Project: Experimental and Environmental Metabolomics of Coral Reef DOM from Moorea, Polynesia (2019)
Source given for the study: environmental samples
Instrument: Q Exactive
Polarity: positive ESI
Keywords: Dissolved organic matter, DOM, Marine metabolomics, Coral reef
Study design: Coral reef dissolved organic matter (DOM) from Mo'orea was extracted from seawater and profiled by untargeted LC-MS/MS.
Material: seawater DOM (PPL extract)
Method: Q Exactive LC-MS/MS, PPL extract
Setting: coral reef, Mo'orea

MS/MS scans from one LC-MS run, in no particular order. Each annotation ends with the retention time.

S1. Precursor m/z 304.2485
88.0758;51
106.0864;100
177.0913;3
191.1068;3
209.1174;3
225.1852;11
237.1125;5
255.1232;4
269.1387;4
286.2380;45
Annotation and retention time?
Ion C16H34NO4+, likely [M+H]+ of C16H33NO4; structure open. Likely class: Fatty Acyls. Elutes at 6.5 min.
Peaks: 88.0758 = C4H10NO+; 106.0864 = C4H12NO2+ (loss of C12H22O2); 225.1852 = C14H25O2+ (loss of C2H9NO2); 286.2380 = C16H32NO3+ (loss of H2O)
Structure candidates for C16H33NO4 [M+H]+, most likely first: O=C(CCCCCCCCCCCO)N(CCO)CCO (in silico), p=0.11; O=C(CCCCCCCCCCCO)OCCNCCO (in silico), p=0.03; none of these, p=0.86

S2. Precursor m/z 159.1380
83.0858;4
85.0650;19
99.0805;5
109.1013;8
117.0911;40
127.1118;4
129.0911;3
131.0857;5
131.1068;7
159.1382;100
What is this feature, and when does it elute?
The ion is C9H19O2+. Elutes at 10.2 min.
Peaks: 83.0858 = C6H11+ (loss of C3H8O2); 85.0650 = C5H9O+ (loss of C4H10O); 99.0805 = C6H11O+ (loss of C3H8O); 109.1013 = C8H13+ (loss of CH6O2); 117.0911 = C6H13O2+ (loss of C3H6); 127.1118 = C8H15O+ (loss of CH4O); 129.0911 = C7H13O2+ (loss of C2H6); 131.1068 = C7H15O2+ (loss of C2H4); 159.1382 = C9H19O2+ precursor

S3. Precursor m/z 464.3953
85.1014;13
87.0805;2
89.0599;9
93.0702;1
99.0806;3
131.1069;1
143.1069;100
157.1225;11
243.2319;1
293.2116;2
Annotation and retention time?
Ion C25H54NO6+, likely [M+NH4]+ of C25H50O6; structure open. Elutes at 11.8 min.
Peaks: 85.1014 = C6H13+; 143.1069 = C8H15O2+; 157.1225 = C9H17O2+

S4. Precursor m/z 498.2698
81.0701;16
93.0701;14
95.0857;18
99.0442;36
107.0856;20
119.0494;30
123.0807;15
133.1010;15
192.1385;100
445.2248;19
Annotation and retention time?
The ion is C25H40NO9+. Elutes at 7.9 min.
Peaks: 81.0701 = C6H9+; 93.0701 = C7H9+; 95.0857 = C7H11+; 99.0442 = C5H7O2+; 107.0856 = C8H11+; 119.0494 = C8H7O+; 123.0807 = C8H11O+; 133.1010 = C10H13+; 192.1385 = C12H18NO+

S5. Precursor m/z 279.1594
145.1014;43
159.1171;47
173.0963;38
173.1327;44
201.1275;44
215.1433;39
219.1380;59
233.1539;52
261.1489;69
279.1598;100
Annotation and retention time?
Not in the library, but it fragments like Damsin (C=C1C(=O)OC2C1CCC(C)C1CCC(=O)C12C) offset by +30.0106 = +CH2O. Likely C16H22O4, observed as [M+H]+. The scaffold is a hypothesis. Elutes at 7.4 min.
Peaks: 145.1014 = C11H13+ (loss of C5H10O4); 159.1171 = C12H15+ (loss of C4H8O4); 173.0963 = C12H13O+ (loss of C4H10O3); 201.1275 = C14H17O+ (loss of C2H6O3); 215.1433 = C15H19O+ (loss of CH2O2 + H2O); 219.1380 = C14H19O2+ (loss of C2H4O2); 233.1539 = C15H21O2+ (loss of CH2O2); 261.1489 = C16H21O3+ (loss of H2O); 279.1598 = C16H23O4+ precursor
